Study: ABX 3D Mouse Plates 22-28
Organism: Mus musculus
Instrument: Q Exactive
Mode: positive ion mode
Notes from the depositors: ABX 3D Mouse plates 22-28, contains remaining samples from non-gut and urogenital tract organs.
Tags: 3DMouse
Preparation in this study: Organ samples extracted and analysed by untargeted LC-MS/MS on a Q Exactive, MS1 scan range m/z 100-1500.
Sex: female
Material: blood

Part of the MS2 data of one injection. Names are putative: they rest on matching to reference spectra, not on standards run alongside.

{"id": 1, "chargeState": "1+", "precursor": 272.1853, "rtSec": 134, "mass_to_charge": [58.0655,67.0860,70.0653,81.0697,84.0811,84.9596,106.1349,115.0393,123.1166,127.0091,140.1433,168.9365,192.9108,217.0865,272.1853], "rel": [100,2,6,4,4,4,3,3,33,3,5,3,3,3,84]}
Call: Likely formula C14H25NO4 ([M+H]+, ion C14H26NO4+). Likely class: Fatty Acyls.
Ranked candidates for C14H25NO4 [M+H]+: COC(=O)CCC(=O)OC1CC(C)(C)NC(C)(C)C1 0.25 | CC1(C)CC(OC(=O)CCCC(=O)O)CC(C)(C)N1 0.23 | CC(CC(=O)OC1CC(C)(C)NC(C)(C)C1)C(=O)O 0.04 | none of these 0.48
Peaks: 58.0655 C3H8N+ | 70.0653 C4H8N+ | 81.0697 C6H9+ | 84.0811 C5H10N+ | 123.1166 C9H15+ | 140.1433 C9H18N+ | 272.1853 C14H26NO4+ (precursor)

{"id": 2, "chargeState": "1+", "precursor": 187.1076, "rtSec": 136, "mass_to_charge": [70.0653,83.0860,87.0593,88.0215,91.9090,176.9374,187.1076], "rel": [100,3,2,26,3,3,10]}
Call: Likely formula C8H14N2O3 ([M+H]+, ion C8H15N2O3+). Likely class: Carboxylic acids and derivatives.
Ranked candidates for C8H14N2O3 [M+H]+: H-pro-ala-oh, CC(NC(=O)C1CCCN1)C(=O)O 0.41 | none of these 0.59
Peaks: 70.0653 C4H8N+ | 187.1076 C8H15N2O3+ (precursor)

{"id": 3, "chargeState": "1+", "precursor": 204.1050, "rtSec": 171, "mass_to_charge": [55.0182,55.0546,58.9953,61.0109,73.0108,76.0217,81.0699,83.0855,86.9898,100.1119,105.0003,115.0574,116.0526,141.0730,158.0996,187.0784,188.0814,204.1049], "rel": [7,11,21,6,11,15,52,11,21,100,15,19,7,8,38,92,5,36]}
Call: Ion formula C9H18NO2S+; adduct and structure open. Likely class: Carboxylic acids and derivatives.
Peaks: 55.0182 C3H3O+ | 55.0546 C4H7+ | 58.9953 C2H3S+ | 61.0109 C2H5S+ | 73.0108 C3H5S+ | 76.0217 C2H6NS+ | 81.0699 C6H9+ | 83.0855 C6H11+ | 86.9898 C3H3OS+ | 100.1119 C6H14N+ | 105.0003 C3H5O2S+ loss of C6H13N | 115.0574 C6H11S+ loss of C3H7NO2 | 116.0526 C5H10NS+ loss of C4H8O2 | 141.0730 C8H13S+ loss of CH5NO2 | 158.0996 C8H16NS+ loss of CH2O2 | 187.0784 C9H15O2S+ loss of NH3 | 204.1049 C9H18NO2S+ (precursor)

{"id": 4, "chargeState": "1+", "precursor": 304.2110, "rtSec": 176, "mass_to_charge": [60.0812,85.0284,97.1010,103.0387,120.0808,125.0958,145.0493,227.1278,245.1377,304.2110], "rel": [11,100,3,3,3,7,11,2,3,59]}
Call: Level 3: CAR 8:0;O | C15H29NO5 | [M+H]+. The places of the oxygens and of any double bond are not determined.
Peaks: 60.0812 C3H10N+ | 85.0284 C4H5O2+ | 125.0958 C8H13O+ | 145.0493 C6H9O4+ | 304.2110 C15H30NO5+ (precursor)

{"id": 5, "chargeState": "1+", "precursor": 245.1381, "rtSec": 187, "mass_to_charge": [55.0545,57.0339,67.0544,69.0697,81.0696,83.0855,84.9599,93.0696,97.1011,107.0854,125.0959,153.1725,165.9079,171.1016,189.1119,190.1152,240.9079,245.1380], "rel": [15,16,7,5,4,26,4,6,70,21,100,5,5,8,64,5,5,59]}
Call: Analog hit: Diethyl 2-methyl-3-oxosuccinate | CCOC(=O)C(=O)C(C)C(=O)OCC | [M+H]+ | delta +42.0470 | +C3H6. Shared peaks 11, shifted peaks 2. Formula C12H20O5, [M+H]+. The link is tentative.
Peaks: 55.0545 C4H7+ | 57.0339 C3H5O+ | 67.0544 C5H7+ | 69.0697 C5H9+ | 81.0696 C6H9+ | 83.0855 C6H11+ | 93.0696 C7H9+ | 97.1011 C7H13+ | 107.0854 C8H11+ | 125.0959 C8H13O+ | 171.1016 C9H15O3+ loss of C3H6O2 | 189.1119 C9H17O4+ loss of C3H4O | 245.1380 C12H21O5+ (precursor)

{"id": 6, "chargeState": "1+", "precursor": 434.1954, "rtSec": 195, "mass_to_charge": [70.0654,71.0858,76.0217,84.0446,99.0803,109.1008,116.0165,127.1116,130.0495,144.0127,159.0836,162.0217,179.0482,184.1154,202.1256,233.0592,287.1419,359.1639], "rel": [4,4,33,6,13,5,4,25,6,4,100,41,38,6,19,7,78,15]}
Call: Likely formula C18H31N3O7S ([M+H]+, ion C18H32N3O7S+). Likely class: Carboxylic acids and derivatives.
Ranked candidates for C18H31N3O7S [M+H]+: CCCCCC(=O)CCSCC(NC(=O)CCC(N)C(=O)O)C(=O)NCC(=O)O (in silico) 0.21 | none of these 0.79
Peaks: 70.0654 C4H8N+ | 71.0858 C5H11+ | 76.0217 C2H6NS+ | 84.0446 C4H6NO+ | 99.0803 C6H11O+ | 109.1008 C8H13+ | 116.0165 C4H6NOS+ | 127.1116 C8H15O+ | 130.0495 C5H8NO3+ | 159.0836 C8H15OS+ | 162.0217 C5H8NO3S+ | 184.1154 C10H18NS+ | 202.1256 C10H20NOS+ | 287.1419 C13H23N2O3S+ | 359.1639 C16H27N2O5S+ loss of C2H5NO2

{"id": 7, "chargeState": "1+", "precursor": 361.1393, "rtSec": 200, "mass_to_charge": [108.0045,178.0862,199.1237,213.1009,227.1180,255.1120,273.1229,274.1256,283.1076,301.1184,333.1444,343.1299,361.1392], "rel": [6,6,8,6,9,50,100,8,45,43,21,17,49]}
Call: Likely formula C18H20N2O6 ([M+H]+, ion C18H21N2O6+).
Ranked candidates for C18H20N2O6 [M+H]+: CC1=C(CCC(=O)O)C(=Cc2[nH]c(C=O)c(C)c2CCC(=O)O)NC1=O (in silico) 0.09 | Cc1c(-c2[nH]c(C=O)c(CCC(=O)O)c2C)[nH]c(C=O)c1CCC(=O)O (in silico) 0.03 | Cc1c(C=O)[nH]c(-c2[nH]c(C=O)c(C)c2CCC(=O)O)c1CCC(=O)O (in silico) 0.03 | none of these 0.85
Peaks: 178.0862 C10H12NO2+ | 227.1180 C14H15N2O+ | 255.1120 C15H15N2O2+ | 273.1229 C15H17N2O3+ loss of C3H4O3 | 283.1076 C16H15N2O3+ loss of C2H6O3 | 301.1184 C16H17N2O4+ loss of C2H4O2 | 333.1444 C17H21N2O5+ loss of CO | 361.1392 C18H21N2O6+ (precursor)

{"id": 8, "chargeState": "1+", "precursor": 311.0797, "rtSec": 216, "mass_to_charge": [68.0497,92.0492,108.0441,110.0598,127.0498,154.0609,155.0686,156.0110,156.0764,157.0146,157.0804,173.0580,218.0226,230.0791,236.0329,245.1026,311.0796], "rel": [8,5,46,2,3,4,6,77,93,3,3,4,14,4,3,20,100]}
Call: Putatively Sulfadimethoxine (C12H14N4O4S, [M+H]+): COc1cc(NS(=O)(=O)c2ccc(N)cc2)nc(OC)n1 Alternative with the same formula: Sulfadoxine (COc1ncnc(NS(=O)(=O)c2ccc(N)cc2)c1OC).
Peaks: 92.0492 C6H6N+ | 108.0441 C6H6NO+ | 110.0598 C6H8NO+ | 127.0498 C5H7N2O2+ | 154.0609 C6H8N3O2+ | 156.0110 C6H6NO2S+ | 156.0764 C6H10N3O2+ | 218.0226 C6H8N3O4S+ loss of C6H7N | 245.1026 C12H13N4O2+ loss of H2O2S | 311.0796 C12H15N4O4S+ (precursor)

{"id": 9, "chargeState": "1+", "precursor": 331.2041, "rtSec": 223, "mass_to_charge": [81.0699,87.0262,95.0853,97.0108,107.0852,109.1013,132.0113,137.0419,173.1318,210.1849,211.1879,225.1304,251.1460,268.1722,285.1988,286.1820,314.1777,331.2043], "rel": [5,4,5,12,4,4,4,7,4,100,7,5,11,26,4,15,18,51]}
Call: Ion formula C16H31N2O3S+; adduct and structure open. Likely class: Carboxylic acids and derivatives.
Peaks: 81.0699 C6H9+ | 95.0853 C7H11+ | 97.0108 C5H5S+ | 109.1013 C8H13+ | 137.0419 C8H9S+ | 210.1849 C13H24NO+ | 225.1304 C13H21OS+ | 251.1460 C15H23OS+ loss of CH8N2O2 | 268.1722 C15H26NOS+ loss of CH5NO2 | 285.1988 C15H29N2OS+ loss of CH2O2 | 286.1820 C15H28NO2S+ loss of CH3NO | 314.1777 C16H28NO3S+ loss of NH3 | 331.2043 C16H31N2O3S+ (precursor)

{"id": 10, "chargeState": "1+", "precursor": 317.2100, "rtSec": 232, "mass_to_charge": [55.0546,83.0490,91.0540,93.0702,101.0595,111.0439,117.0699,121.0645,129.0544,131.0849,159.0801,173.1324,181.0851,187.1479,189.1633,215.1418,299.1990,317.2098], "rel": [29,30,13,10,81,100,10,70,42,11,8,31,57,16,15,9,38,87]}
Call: Ion formula C20H29O3+; adduct and structure open.
Peaks: 55.0546 C4H7+ | 83.0490 C5H7O+ | 91.0540 C7H7+ | 93.0702 C7H9+ | 101.0595 C5H9O2+ | 111.0439 C6H7O2+ | 117.0699 C9H9+ | 121.0645 C8H9O+ | 129.0544 C6H9O3+ | 131.0849 C10H11+ | 159.0801 C11H11O+ | 173.1324 C13H17+ | 181.0851 C10H13O3+ | 187.1479 C14H19+ | 189.1633 C14H21+ | 215.1418 C15H19O+ | 299.1990 C20H27O2+ loss of H2O | 317.2098 C20H29O3+ (precursor)

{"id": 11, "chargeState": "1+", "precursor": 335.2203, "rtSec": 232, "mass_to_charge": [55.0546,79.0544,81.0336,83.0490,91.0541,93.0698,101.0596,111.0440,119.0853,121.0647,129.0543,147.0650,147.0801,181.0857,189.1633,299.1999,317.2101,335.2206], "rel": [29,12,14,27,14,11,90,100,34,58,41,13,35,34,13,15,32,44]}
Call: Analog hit: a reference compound | CCC=CCC(O)C=CC1C(O)CC2OC(=CCCCC(=O)O)CC21 | [M+H]+ | delta -15.9949 | -O. (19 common, 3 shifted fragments) So [M+H]+ of C20H30O4. The link is tentative.
Peaks: 55.0546 C4H7+ | 79.0544 C6H7+ | 83.0490 C5H7O+ | 91.0541 C7H7+ | 93.0698 C7H9+ | 101.0596 C5H9O2+ | 111.0440 C6H7O2+ | 119.0853 C9H11+ | 121.0647 C8H9O+ | 129.0543 C6H9O3+ | 147.0650 C6H11O4+ | 147.0801 C10H11O+ | 181.0857 C10H13O3+ | 299.1999 C20H27O2+ loss of 2 H2O | 317.2101 C20H29O3+ loss of H2O | 335.2206 C20H31O4+ (precursor)

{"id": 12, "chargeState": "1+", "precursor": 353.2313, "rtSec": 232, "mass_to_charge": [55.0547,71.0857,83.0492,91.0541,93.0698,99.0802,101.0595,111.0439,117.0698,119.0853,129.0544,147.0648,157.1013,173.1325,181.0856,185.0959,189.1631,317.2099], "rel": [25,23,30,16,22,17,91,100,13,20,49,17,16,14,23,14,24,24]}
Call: Ion formula C20H33O5+; adduct and structure open.
Peaks: 55.0547 C4H7+ | 71.0857 C5H11+ | 83.0492 C5H7O+ | 91.0541 C7H7+ | 93.0698 C7H9+ | 99.0802 C6H11O+ | 101.0595 C5H9O2+ | 111.0439 C6H7O2+ | 117.0698 C9H9+ | 119.0853 C9H11+ | 129.0544 C6H9O3+ | 147.0648 C6H11O4+ | 157.1013 C12H13+ | 173.1325 C13H17+ | 181.0856 C10H13O3+ | 185.0959 C13H13O+ | 189.1631 C14H21+ | 317.2099 C20H29O3+ loss of 2 H2O

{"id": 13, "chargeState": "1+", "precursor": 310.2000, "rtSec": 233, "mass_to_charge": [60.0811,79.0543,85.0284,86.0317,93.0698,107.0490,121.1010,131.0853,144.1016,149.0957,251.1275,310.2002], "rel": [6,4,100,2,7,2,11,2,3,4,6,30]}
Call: [M+H]+ of CAR 10:3, C17H27NO4 (rule-based lipid annotation). The chain is known only by its carbons and double bonds.
Peaks: 60.0811 C3H10N+ | 85.0284 C4H5O2+ | 93.0698 C7H9+ | 121.1010 C9H13+ | 149.0957 C10H13O+ | 251.1275 C14H19O4+ loss of C3H9N | 310.2002 C17H28NO4+ (precursor)

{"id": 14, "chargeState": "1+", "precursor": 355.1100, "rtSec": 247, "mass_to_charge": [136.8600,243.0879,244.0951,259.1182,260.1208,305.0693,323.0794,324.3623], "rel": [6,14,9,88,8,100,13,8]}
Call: No confident match or formula.

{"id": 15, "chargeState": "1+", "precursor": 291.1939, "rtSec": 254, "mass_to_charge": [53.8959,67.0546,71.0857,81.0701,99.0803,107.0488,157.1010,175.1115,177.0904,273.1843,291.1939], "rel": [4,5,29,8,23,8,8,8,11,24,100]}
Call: Ion formula probably C18H27O3+.
Peaks: 67.0546 C5H7+ | 71.0857 C5H11+ | 81.0701 C6H9+ | 99.0803 C6H11O+ | 107.0488 C7H7O+ | 157.1010 C12H13+ | 175.1115 C12H15O+ | 177.0904 C11H13O2+ | 273.1843 C18H25O2+ loss of H2O | 291.1939 C18H27O3+ (precursor)

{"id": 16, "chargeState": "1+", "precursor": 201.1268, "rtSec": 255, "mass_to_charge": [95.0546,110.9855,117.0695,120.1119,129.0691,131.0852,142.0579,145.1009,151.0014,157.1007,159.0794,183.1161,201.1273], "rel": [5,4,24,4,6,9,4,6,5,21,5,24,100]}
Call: Ion formula C14H17O+; adduct and structure open.
Peaks: 117.0695 C9H9+ loss of C5H8O | 129.0691 C10H9+ loss of C4H8O | 131.0852 C10H11+ loss of C4H6O | 145.1009 C11H13+ loss of C3H4O | 157.1007 C12H13+ loss of C2H4O | 159.0794 C11H11O+ loss of C3H6 | 183.1161 C14H15+ loss of H2O | 201.1273 C14H17O+ (precursor)

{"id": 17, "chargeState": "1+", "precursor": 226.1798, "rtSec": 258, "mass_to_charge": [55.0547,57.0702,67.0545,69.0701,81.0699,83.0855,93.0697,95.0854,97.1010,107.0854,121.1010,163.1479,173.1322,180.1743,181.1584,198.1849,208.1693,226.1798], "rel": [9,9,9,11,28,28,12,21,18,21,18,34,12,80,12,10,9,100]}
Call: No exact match. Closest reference: FA 13:1;O2 ([M+H-H2O]+ 227.1642), shifted by -0.9840 (+HN -O). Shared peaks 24, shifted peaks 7. Ion formula C13H24NO2+. Probably O replaced by NH (such as acid to amide); the site is not known. Treat the relationship as a lead only.
Peaks: 55.0547 C4H7+ | 57.0702 C4H9+ | 67.0545 C5H7+ | 69.0701 C5H9+ | 81.0699 C6H9+ | 83.0855 C6H11+ | 93.0697 C7H9+ | 95.0854 C7H11+ | 97.1010 C7H13+ | 107.0854 C8H11+ | 121.1010 C9H13+ | 163.1479 C12H19+ loss of CH5NO2 | 180.1743 C12H22N+ loss of CH2O2 | 181.1584 C12H21O+ loss of CH3NO | 226.1798 C13H24NO2+ (precursor)

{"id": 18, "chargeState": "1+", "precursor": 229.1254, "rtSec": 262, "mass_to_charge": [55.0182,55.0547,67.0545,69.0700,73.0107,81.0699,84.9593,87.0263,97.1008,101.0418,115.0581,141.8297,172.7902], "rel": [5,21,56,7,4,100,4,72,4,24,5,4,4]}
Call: Ion formula C12H21O2S+; adduct and structure open.
Peaks: 55.0182 C3H3O+ | 55.0547 C4H7+ | 67.0545 C5H7+ | 69.0700 C5H9+ | 73.0107 C3H5S+ | 81.0699 C6H9+ | 87.0263 C4H7S+ | 97.1008 C7H13+ | 101.0418 C5H9S+ | 115.0581 C6H11S+

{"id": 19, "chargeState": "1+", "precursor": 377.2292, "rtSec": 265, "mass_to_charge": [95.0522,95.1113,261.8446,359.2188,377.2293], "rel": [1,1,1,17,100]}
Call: Ion formula C20H34NaO5+; adduct and structure open.
Ranked candidates for C20H34O5 [M+Na]+: 13,14-dihydro-15-keto Prostaglandin E1, CCCCCC(=O)CCC1C(O)CC(=O)C1CCCCCCC(=O)O 0.11 | none of these 0.89
Peaks: 359.2188 C20H32NaO4+ loss of H2O | 377.2293 C20H34NaO5+ (precursor)

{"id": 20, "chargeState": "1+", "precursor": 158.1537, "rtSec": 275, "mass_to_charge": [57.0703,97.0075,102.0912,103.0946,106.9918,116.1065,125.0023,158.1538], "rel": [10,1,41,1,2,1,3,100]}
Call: Likely formula C9H19NO ([M+H]+, ion C9H20NO+).
Peaks: 57.0703 C4H9+ | 102.0912 C5H12NO+ loss of C4H8 | 158.1538 C9H20NO+ (precursor)

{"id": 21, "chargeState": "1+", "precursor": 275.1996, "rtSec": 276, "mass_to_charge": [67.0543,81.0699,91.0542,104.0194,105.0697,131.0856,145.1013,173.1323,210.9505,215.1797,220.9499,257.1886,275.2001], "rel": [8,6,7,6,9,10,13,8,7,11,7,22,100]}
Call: Ion formula C18H27O2+; adduct and structure open.
Peaks: 67.0543 C5H7+ | 81.0699 C6H9+ | 91.0542 C7H7+ | 105.0697 C8H9+ | 131.0856 C10H11+ | 145.1013 C11H13+ | 173.1323 C13H17+ | 215.1797 C16H23+ loss of C2H4O2 | 257.1886 C18H25O+ loss of H2O | 275.2001 C18H27O2+ (precursor)

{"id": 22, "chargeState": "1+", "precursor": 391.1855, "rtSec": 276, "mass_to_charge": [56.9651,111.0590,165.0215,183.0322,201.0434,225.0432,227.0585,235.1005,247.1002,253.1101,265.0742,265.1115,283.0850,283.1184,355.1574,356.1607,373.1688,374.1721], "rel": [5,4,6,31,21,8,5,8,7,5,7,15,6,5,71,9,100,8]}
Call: Unknown.

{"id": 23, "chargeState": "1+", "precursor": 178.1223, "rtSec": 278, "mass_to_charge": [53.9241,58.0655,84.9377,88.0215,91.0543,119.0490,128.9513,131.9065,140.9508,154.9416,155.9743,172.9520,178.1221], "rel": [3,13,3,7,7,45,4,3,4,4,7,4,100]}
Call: Ion formula C11H16NO+; adduct and structure open.
Ranked candidates for C11H16NO [M]+: trimethyl(phenacyl)azanium, C[N+](C)(C)CC(=O)c1ccccc1 0.23 | (3-formylphenyl)methyl-trimethylazanium, C[N+](C)(C)Cc1cccc(C=O)c1 0.18 | (2-formylphenyl)methyl-trimethylazanium, C[N+](C)(C)Cc1ccccc1C=O 0.17 | (4-formylphenyl)methyl-trimethylazanium, C[N+](C)(C)Cc1ccc(C=O)cc1 0.04 | none of these 0.38
Peaks: 58.0655 C3H8N+ | 91.0543 C7H7+ loss of C4H9NO | 119.0490 C8H7O+ loss of C3H9N | 178.1221 C11H16NO+ (precursor)

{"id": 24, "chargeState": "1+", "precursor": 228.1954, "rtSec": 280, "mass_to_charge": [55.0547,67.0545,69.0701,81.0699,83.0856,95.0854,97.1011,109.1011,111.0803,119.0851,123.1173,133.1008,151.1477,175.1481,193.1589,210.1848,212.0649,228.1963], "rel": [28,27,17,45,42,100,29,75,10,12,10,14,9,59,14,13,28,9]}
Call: Ion formula C13H26NO2+; adduct and structure open.
Peaks: 55.0547 C4H7+ | 67.0545 C5H7+ | 69.0701 C5H9+ | 81.0699 C6H9+ | 83.0856 C6H11+ | 95.0854 C7H11+ | 97.1011 C7H13+ | 109.1011 C8H13+ | 111.0803 C7H11O+ | 119.0851 C9H11+ | 123.1173 C9H15+ | 133.1008 C10H13+ loss of C3H13NO2 | 151.1477 C11H19+ loss of C2H7NO2 | 175.1481 C13H19+ loss of 2 H2O + NH3 | 193.1589 C13H21O+ loss of H2O + NH3 | 210.1848 C13H24NO+ loss of H2O | 228.1963 C13H26NO2+ (precursor)

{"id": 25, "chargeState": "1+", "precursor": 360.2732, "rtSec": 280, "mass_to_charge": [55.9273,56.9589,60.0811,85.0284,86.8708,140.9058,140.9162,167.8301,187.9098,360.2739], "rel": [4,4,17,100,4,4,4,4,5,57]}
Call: acylcarnitine; CAR 12:0;O; C19H37NO5; [M+H]+.
Peaks: 60.0811 C3H10N+ | 85.0284 C4H5O2+ | 360.2739 C19H38NO5+ (precursor)

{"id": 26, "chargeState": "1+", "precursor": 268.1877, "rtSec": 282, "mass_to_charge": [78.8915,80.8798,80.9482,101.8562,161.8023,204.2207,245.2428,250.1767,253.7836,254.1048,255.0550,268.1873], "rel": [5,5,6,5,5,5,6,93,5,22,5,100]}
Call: Unassigned.

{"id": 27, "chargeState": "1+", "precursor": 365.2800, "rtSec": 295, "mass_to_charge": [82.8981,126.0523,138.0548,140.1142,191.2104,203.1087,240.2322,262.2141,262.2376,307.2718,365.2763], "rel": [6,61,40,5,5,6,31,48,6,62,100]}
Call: No annotation.

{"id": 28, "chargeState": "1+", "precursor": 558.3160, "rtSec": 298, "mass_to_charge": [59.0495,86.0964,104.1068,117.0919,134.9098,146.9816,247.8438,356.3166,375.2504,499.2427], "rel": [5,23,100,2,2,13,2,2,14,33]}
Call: Likely formula C26H50NO8P ([M+Na]+, ion C26H50NNaO8P+). Likely class: Glycerophospholipids.
Peaks: 59.0495 C3H7O+ | 86.0964 C5H12N+ | 104.1068 C5H14NO+ | 146.9816 C2H5NaO4P+ | 375.2504 C21H36NaO4+ | 499.2427 C23H41NaO8P+ loss of C3H9N

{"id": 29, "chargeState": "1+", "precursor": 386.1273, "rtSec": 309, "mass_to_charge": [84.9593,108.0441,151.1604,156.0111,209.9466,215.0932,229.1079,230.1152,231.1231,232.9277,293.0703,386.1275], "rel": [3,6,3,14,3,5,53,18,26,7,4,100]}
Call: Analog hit: Sulfapyrazole | Cc1cc(NS(=O)(=O)c2ccc(N)cc2)n(-c2ccccc2)n1 | [M+H]+ | delta +57.0215 | +C2H3NO. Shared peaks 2, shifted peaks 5. Ion C18H20N5O3S+, neutral C18H19N5O3S. The scaffold is a hypothesis.
Peaks: 108.0441 C6H6NO+ | 156.0111 C6H6NO2S+ | 215.0932 C11H11N4O+ | 229.1079 C12H13N4O+ | 230.1152 C12H14N4O+• | 231.1231 C12H15N4O+ | 293.0703 C12H13N4O3S+ loss of C6H7N | 386.1275 C18H20N5O3S+ (precursor)
